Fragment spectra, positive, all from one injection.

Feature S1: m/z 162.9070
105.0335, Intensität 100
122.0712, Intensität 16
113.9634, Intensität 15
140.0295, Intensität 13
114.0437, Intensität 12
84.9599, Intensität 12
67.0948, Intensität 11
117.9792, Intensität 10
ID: Unknown. Retention 452 s.

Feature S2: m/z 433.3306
177.0910, Intensität 100 <C11H13O2+>
137.0597, Intensität 56 <C8H9O2+>
191.1065, Intensität 32 <C12H15O2+>
163.0753, Intensität 19 <C10H11O2+>
415.3201, Intensität 11 <C27H43O3+>
178.0943, Intensität 6
81.0700, Intensität 3
397.3072, Intensität 3
ID: Composition C27H45O4+; not identified further. Retention 469 s.

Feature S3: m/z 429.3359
149.0962, Intensität 100 <C10H13O+>
115.0367, Intensität 23
411.3237, Intensität 15
151.0750, Intensität 12 <C9H11O2+>
109.1012, Intensität 12 <C8H13+>
69.0702, Intensität 11 <C5H9+>
177.0910, Intensität 6 <C11H13O2+>
189.1274, Intensität 5 <C13H17O+>
95.0856, Intensität 5 <C7H11+>
215.1431, Intensität 5 <C15H19O+>
ID: Composition C28H45O3+; not identified further. Retention 403 s.

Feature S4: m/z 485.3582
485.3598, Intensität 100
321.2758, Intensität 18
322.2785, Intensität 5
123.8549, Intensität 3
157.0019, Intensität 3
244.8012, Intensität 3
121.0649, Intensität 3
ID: No confident match or formula. Retention 420 s.

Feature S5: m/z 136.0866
136.0866, Intensität 100 <C7H10N3+ precursor>
109.0760, Intensität 57 <C6H9N2+>
91.0541, Intensität 15
95.0601, Intensität 13 <C5H7N2+>
96.0681, Intensität 8
119.0604, Intensität 6 <C7H7N2+>
100.0059, Intensität 6
129.9787, Intensität 5
91.0008, Intensität 4
93.9229, Intensität 3
ID: Composition C7H10N3+; not identified further. Retention 482 s.

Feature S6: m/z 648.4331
103.0389, Intensität 100 <C4H7O3+>
87.0442, Intensität 52 <C4H7O2+>
71.0859, Intensität 25 <C5H11+>
85.1013, Intensität 14 <C6H13+>
291.2323, Intensität 12 <C19H31O2+>
89.0596, Intensität 11 <C4H9O2+>
57.0705, Intensität 10 <C4H9+>
175.0968, Intensität 9 <C8H15O4+>
131.0700, Intensität 8 <C6H11O3+>
525.4612, Intensität 7
ID: Composition C33H62NO11+; not identified further. Retention 405 s.

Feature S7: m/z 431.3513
413.3412, Intensität 100 <C28H45O2+>
431.3511, Intensität 62 <C28H47O3+ precursor>
395.3305, Intensität 48 <C28H43O+>
331.3000, Intensität 25 <C23H39O+>
371.3303, Intensität 22 <C26H43O+>
319.2632, Intensität 21 <C21H35O2+>
107.0855, Intensität 17 <C8H11+>
285.2563, Intensität 16
93.0699, Intensität 16 <C7H9+>
414.3429, Intensität 15
ID: Composition C28H47O3+; not identified further. Retention 521 s.

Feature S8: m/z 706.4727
73.0287, Intensität 100 <C3H5O2+>
71.0858, Intensität 22 <C5H11+>
89.0595, Intensität 21 <C4H9O2+>
247.2048, Intensität 19 <C17H27O+>
133.0857, Intensität 11 <C6H13O3+>
87.0440, Intensität 8 <C4H7O2+>
121.0653, Intensität 7 <C8H9O+>
85.1014, Intensität 7 <C6H13+>
291.2326, Intensität 7 <C19H31O2+>
165.0909, Intensität 6 <C10H13O2+>
ID: Likely formula C36H64O12 ([M+NH4]+, ion C36H68NO12+). Retention 429 s.
Possible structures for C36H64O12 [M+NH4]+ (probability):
- CCCCCCCCCc1ccc(OCCOCCOCCOCCOCCOCCOCCOCCOCCOCCOC=O)cc1 (in silico) 0.15
- CCCCCCCCCc1ccc(OCCOCCOCCOCCOCCOCCOCCOCCOCCOCC(=O)OC)cc1 0.08
- CCCCCCCCCc1ccc(OCCOCCOCCOCCOCCOCCOCCOCCOCCOCCC(=O)O)cc1 0.07
- something else 0.70

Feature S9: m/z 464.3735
411.3268, Intensität 100 <C28H43O2+>
393.3161, Intensität 48 <C28H41O+>
383.3302, Intensität 26 <C27H43O+>
135.1164, Intensität 11 <C10H15+>
147.1170, Intensität 11 <C11H15+>
255.2095, Intensität 11
121.1011, Intensität 11 <C9H13+>
149.0962, Intensität 10 <C10H13O+>
283.2407, Intensität 10
109.1012, Intensität 9 <C8H13+>
ID: Likely formula C28H46O4 ([M+NH4]+, ion C28H50NO4+). Retention 410 s.

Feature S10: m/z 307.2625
289.2522, Intensität 100 <C20H33O+>
307.2626, Intensität 40 <C20H35O2+ precursor>
177.1272, Intensität 16 <C12H17O+>
135.0804, Intensität 13 <C9H11O+>
90.9768, Intensität 8
290.2549, Intensität 7
153.0906, Intensität 6 <C9H13O2+>
57.0703, Intensität 5 <C4H9+>
220.9054, Intensität 5
69.0702, Intensität 5 <C5H9+>
ID: Likely formula C20H34O2 ([M+H]+, ion C20H35O2+). Retention 418 s.

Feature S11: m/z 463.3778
165.0910, Intensität 100 <C10H13O2+>
427.3572, Intensität 19 <C29H47O2+>
69.0701, Intensität 18 <C5H9+>
205.1227, Intensität 16 <C13H17O2+>
83.0855, Intensität 6 <C6H11+>
80.9481, Intensität 5
203.1060, Intensität 5 <C13H15O2+>
166.0942, Intensität 5
177.0924, Intensität 5
97.1016, Intensität 4 <C7H13+>
ID: Likely formula C29H50O4 ([M+H]+, ion C29H51O4+). Retention 475 s.
Possible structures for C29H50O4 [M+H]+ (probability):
- Cc1c(C)c2c(c(C)c1O)CCC(C)(CCCC(C)CCCC(C)(O)CCCC(C)(C)O)O2 0.45
- Cc1c(C)c2c(c(C)c1O)CCC(C)(CCCC(C)CC(O)CC(C)CCCC(C)(C)O)O2 0.07
- CC1=C(C)C(=O)C(CCC(C)(O)CCCC(C)CCCC(C)CCCC(C)CO)=C(C)C1=O 0.04
- something else 0.44

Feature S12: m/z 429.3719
411.3629, Intensität 100 <C29H47O+>
109.1011, Intensität 45 <C8H13+>
133.1012, Intensität 43 <C10H13+>
185.1323, Intensität 33 <C14H17+>
95.0855, Intensität 33 <C7H11+>
111.0804, Intensität 33 <C7H11O+>
393.3506, Intensität 29 <C29H45+>
289.2509, Intensität 28
123.1168, Intensität 25 <C9H15+>
147.1168, Intensität 20 <C11H15+>
ID: Likely formula C29H48O2 ([M+H]+, ion C29H49O2+). Retention 457 s.

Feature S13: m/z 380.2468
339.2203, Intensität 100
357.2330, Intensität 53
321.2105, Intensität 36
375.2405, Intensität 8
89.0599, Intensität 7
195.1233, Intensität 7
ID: Unknown. Retention 412 s.

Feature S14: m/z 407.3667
407.3669, Intensität 100 <C30H47+ precursor>
81.0699, Intensität 89 <C6H9+>
95.0854, Intensität 81 <C7H11+>
109.1013, Intensität 70 <C8H13+>
69.0701, Intensität 61 <C5H9+>
121.1014, Intensität 50 <C9H13+>
107.0850, Intensität 49 <C8H11+>
135.1168, Intensität 44 <C10H15+>
123.1168, Intensität 41 <C9H15+>
161.1326, Intensität 40 <C12H17+>
ID: Composition C30H47+; not identified further. Retention 501 s.

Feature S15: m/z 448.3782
413.3411, Intensität 100 <C28H45O2+>
95.0856, Intensität 39 <C7H11+>
395.3305, Intensität 37 <C28H43O+>
107.0856, Intensität 36 <C8H11+>
219.2110, Intensität 34 <C16H27+>
109.1011, Intensität 29 <C8H13+>
121.1008, Intensität 29 <C9H13+>
161.0961, Intensität 26 <C11H13O+>
283.2036, Intensität 26
123.1168, Intensität 25 <C9H15+>
ID: Composition C28H50NO3+; not identified further. Retention 441 s.

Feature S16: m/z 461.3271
461.3283, Intensität 100 <C28H45O5+ precursor>
443.3149, Intensität 63 <C28H43O4+>
425.3052, Intensität 50 <C28H41O3+>
313.1791, Intensität 47
397.3106, Intensität 43 <C27H41O2+>
69.0702, Intensität 36 <C5H9+>
149.1325, Intensität 35 <C11H17+>
165.0909, Intensität 30 <C10H13O2+>
81.0701, Intensität 30 <C6H9+>
277.1800, Intensität 29 <C17H25O3+>
ID: Composition C28H45O5+; not identified further. Retention 417 s.

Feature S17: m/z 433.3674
397.3471, Intensität 100 <C28H45O+>
109.1012, Intensität 41 <C8H13+>
119.0854, Intensität 37 <C9H11+>
95.0856, Intensität 34 <C7H11+>
379.3361, Intensität 28 <C28H43+>
111.0804, Intensität 27 <C7H11O+>
121.1012, Intensität 24 <C9H13+>
137.0962, Intensität 24 <C9H13O+>
147.1168, Intensität 24 <C11H15+>
415.3593, Intensität 22
ID: Composition C28H49O3+; not identified further. Retention 435 s.

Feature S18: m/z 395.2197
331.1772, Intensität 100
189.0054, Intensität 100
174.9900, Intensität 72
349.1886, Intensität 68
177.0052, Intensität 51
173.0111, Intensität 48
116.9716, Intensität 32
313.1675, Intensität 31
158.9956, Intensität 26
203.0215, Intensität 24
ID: Unknown. Retention 484 s.

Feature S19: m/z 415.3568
397.3465, Intensität 100 <C28H45O+>
379.3364, Intensität 39 <C28H43+>
119.0856, Intensität 29 <C9H11+>
95.0854, Intensität 26 <C7H11+>
109.1012, Intensität 26 <C8H13+>
111.0803, Intensität 24 <C7H11O+>
147.1168, Intensität 21 <C11H15+>
171.1166, Intensität 21 <C13H15+>
137.0963, Intensität 19 <C9H13O+>
135.1170, Intensität 14 <C10H15+>
ID: Composition C28H47O2+; not identified further. Retention 437 s.

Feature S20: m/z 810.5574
89.0597, Intensität 100 <C4H9O2+>
133.0860, Intensität 62 <C6H13O3+>
87.0438, Intensität 32 <C4H7O2+>
71.0859, Intensität 29 <C5H11+>
247.2058, Intensität 26 <C17H27O+>
291.2313, Intensität 25 <C19H31O2+>
177.1125, Intensität 18 <C8H17O4+>
57.0704, Intensität 16 <C4H9+>
85.1013, Intensität 16 <C6H13+>
163.1118, Intensität 7 <C11H15O+>
ID: Likely formula C41H76O14 ([M+NH4]+, ion C41H80NO14+). Likely class: Phenol ethers. Retention 401 s.
Possible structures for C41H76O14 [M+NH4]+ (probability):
- CCCCCCCCCc1ccc(OCCOCCOCCOCCOCCOCCOCCOCCOCCOCCOCCOCCOCCO)cc1 0.46
- CCCCCCC(C)(C)c1ccc(OCCOCCOCCOCCOCCOCCOCCOCCOCCOCCOCCOCCOCCO)cc1 0.07
- CCC(C)CCC(CC)c1ccc(OCCOCCOCCOCCOCCOCCOCCOCCOCCOCCOCCOCCOCCO)cc1 0.05
- CCCCCC(C)(CC)c1ccc(OCCOCCOCCOCCOCCOCCOCCOCCOCCOCCOCCOCCOCCO)cc1 0.04
- something else 0.38

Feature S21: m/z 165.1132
124.0868, Intensität 100 <C6H10N3+>
83.0604, Intensität 49 <C4H7N2+>
165.1136, Intensität 46 <C8H13N4+ precursor>
148.0867, Intensität 43 <C8H10N3+>
142.9670, Intensität 36
107.0603, Intensität 27 <C6H7N2+>
125.0820, Intensität 24 <C5H9N4+>
115.9640, Intensität 20
59.0608, Intensität 15 <C2H7N2+>
116.9716, Intensität 11
ID: Composition C8H13N4+; not identified further. Retention 465 s.

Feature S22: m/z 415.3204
397.3095, Intensität 100 <C27H41O2+>
415.3205, Intensität 82 <C27H43O3+ precursor>
95.0854, Intensität 47 <C7H11+>
173.0963, Intensität 41 <C12H13O+>
285.1841, Intensität 35 <C19H25O2+>
239.1790, Intensität 33 <C18H23+>
57.0704, Intensität 31 <C4H9+>
83.0858, Intensität 30 <C6H11+>
69.0702, Intensität 30 <C5H9+>
109.1011, Intensität 30 <C8H13+>
ID: Composition C27H43O3+; not identified further. Retention 427 s.

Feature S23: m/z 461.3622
165.0912, Intensität 100 <C10H13O2+>
81.0700, Intensität 17 <C6H9+>
95.0856, Intensität 12 <C7H11+>
149.0962, Intensität 12 <C10H13O+>
443.3504, Intensität 11 <C29H47O3+>
163.1118, Intensität 10 <C11H15O+>
109.1014, Intensität 8 <C8H13+>
205.1231, Intensität 8 <C13H17O2+>
69.0703, Intensität 5 <C5H9+>
83.0855, Intensität 4
ID: Composition C29H49O4+; not identified further. Retention 420 s.

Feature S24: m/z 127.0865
127.0866, Intensität 100 <C6H11N2O+ precursor>
59.0608, Intensität 66 <C2H7N2+>
85.0760, Intensität 62 <C4H9N2+>
85.0398, Intensität 26 <C3H5N2O+>
84.9598, Intensität 24
69.0338, Intensität 23 <C4H5O+>
86.0600, Intensität 15 <C4H8NO+>
58.0656, Intensität 14 <C3H8N+>
67.9352, Intensität 8
99.0917, Intensität 8 <C5H11N2+>
ID: Composition C6H11N2O+; not identified further. Retention 496 s.

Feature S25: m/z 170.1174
135.0803, Intensität 100 <C9H11O+>
107.0856, Intensität 94 <C8H11+>
93.0700, Intensität 91 <C7H9+>
89.0710, Intensität 68
88.9527, Intensität 66
125.0962, Intensität 64 <C8H13O+>
79.0544, Intensität 54 <C6H7+>
72.0447, Intensität 44 <C3H6NO+>
153.0909, Intensität 36 <C9H13O2+>
111.0805, Intensität 30 <C7H11O+>
ID: Composition C9H16NO2+; not identified further. Retention 416 s.

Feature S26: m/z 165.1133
124.0869, Intensität 100 <C6H10N3+>
165.1137, Intensität 58 <C8H13N4+ precursor>
142.9669, Intensität 51
83.0605, Intensität 40 <C4H7N2+>
148.0868, Intensität 39 <C8H10N3+>
125.0821, Intensität 24 <C5H9N4+>
107.0603, Intensität 24 <C6H7N2+>
59.0608, Intensität 15 <C2H7N2+>
115.9641, Intensität 14
123.0916, Intensität 7 <C7H11N2+>
ID: Composition C8H13N4+; not identified further. Retention 431 s.

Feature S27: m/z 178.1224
178.1224, Intensität 100 <C11H16NO+ precursor>
119.0491, Intensität 43 <C8H7O+>
88.0216, Intensität 26
155.9745, Intensität 22
58.0656, Intensität 17 <C3H8N+>
95.0855, Intensität 9 <C7H11+>
121.1012, Intensität 6 <C9H13+>
155.9329, Intensität 5
91.0543, Intensität 5 <C7H7+>
146.9606, Intensität 5
ID: Composition C11H16NO+; not identified further. Retention 401 s.
Possible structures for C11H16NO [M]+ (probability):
- (2-formylphenyl)methyl-trimethylazanium, C[N+](C)(C)Cc1ccccc1C=O 0.18
- trimethyl(phenacyl)azanium, C[N+](C)(C)CC(=O)c1ccccc1 0.17
- (3-formylphenyl)methyl-trimethylazanium, C[N+](C)(C)Cc1cccc(C=O)c1 0.11
- (4-formylphenyl)methyl-trimethylazanium, C[N+](C)(C)Cc1ccc(C=O)cc1 0.07
- something else 0.47

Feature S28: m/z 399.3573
86.0965, Intensität 100 <C5H12N+>
76.0760, Intensität 66 <C3H10NO+>
381.3497, Intensität 9
129.0546, Intensität 8 <C6H9O3+>
296.2951, Intensität 5 <C19H38NO+>
57.0703, Intensität 5 <C4H9+>
147.0652, Intensität 4
85.1013, Intensität 4 <C6H13+>
71.0858, Intensität 4
109.1018, Intensität 4
ID: Likely formula C23H46N2O3 ([M+H]+, ion C23H47N2O3+). Likely class: Carboxylic acids and derivatives. Retention 422 s.

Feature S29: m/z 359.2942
95.0855, Intensität 100 <C7H11+>
359.2944, Intensität 83 <C24H39O2+ precursor>
135.1170, Intensität 76 <C10H15+>
81.0700, Intensität 70 <C6H9+>
149.1326, Intensität 65 <C11H17+>
109.1013, Intensität 60 <C8H13+>
121.1012, Intensität 48 <C9H13+>
107.0855, Intensität 40 <C8H11+>
163.1484, Intensität 33 <C12H19+>
93.0699, Intensität 29 <C7H9+>
ID: Level 2: Lithocholic acid | C24H40O3 | [M+H-H2O]+ | CC(CCC(=O)O)C1CCC2C3CCC4CC(O)CCC4(C)C3CCC12C. Retention 399 s.

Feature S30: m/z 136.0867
136.0866, Intensität 100 <C7H10N3+ precursor>
109.0761, Intensität 61 <C6H9N2+>
91.0542, Intensität 22
95.0601, Intensität 22 <C5H7N2+>
126.9719, Intensität 9
71.0294, Intensität 7
80.0343, Intensität 7
96.0682, Intensität 6
111.9681, Intensität 5
100.0057, Intensität 5
ID: Composition C7H10N3+; not identified further. Retention 451 s.

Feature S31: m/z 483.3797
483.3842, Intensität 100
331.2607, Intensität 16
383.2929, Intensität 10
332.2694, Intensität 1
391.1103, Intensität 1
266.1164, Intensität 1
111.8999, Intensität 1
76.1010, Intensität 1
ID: No confident match or formula. Retention 463 s.

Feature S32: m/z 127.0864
127.0866, Intensität 100 <C6H11N2O+ precursor>
85.0761, Intensität 76 <C4H9N2+>
59.0608, Intensität 63 <C2H7N2+>
69.0337, Intensität 27 <C4H5O+>
85.0398, Intensität 22 <C3H5N2O+>
109.0759, Intensität 13 <C6H9N2+>
68.0498, Intensität 12 <C4H6N+>
58.0656, Intensität 12 <C3H8N+>
99.0916, Intensität 11 <C5H11N2+>
110.0601, Intensität 10 <C6H8NO+>
ID: Composition C6H11N2O+; not identified further. Retention 527 s.

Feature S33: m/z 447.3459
151.0753, Intensität 100 <C9H11O2+>
191.1065, Intensität 36 <C12H15O2+>
205.1224, Intensität 10 <C13H17O2+>
177.0910, Intensität 8 <C11H13O2+>
429.3351, Intensität 7 <C28H45O3+>
152.0786, Intensität 5
165.0913, Intensität 5 <C10H13O2+>
447.3437, Intensität 4 <C28H47O4+ precursor>
ID: Composition C28H47O4+; not identified further. Likely class: Prenol lipids. Retention 483 s.

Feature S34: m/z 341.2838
323.2729, Intensität 100 <C24H35+>
341.2841, Intensität 92 <C24H37O+ precursor>
135.1166, Intensität 24 <C10H15+>
109.1011, Intensität 12 <C8H13+>
324.2776, Intensität 11
133.1009, Intensität 11 <C10H13+>
85.0648, Intensität 11 <C5H9O+>
95.0855, Intensität 10 <C7H11+>
121.1010, Intensität 10 <C9H13+>
187.1488, Intensität 10 <C14H19+>
ID: Composition C24H37O+; not identified further. Retention 402 s.

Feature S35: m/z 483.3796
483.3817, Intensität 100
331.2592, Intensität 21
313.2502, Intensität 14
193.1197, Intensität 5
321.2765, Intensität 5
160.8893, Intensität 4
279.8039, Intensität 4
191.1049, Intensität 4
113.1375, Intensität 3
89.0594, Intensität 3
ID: Unassigned. Retention 433 s.

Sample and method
Sample origin: Rattus norvegicus
Acquired on: maXis
Study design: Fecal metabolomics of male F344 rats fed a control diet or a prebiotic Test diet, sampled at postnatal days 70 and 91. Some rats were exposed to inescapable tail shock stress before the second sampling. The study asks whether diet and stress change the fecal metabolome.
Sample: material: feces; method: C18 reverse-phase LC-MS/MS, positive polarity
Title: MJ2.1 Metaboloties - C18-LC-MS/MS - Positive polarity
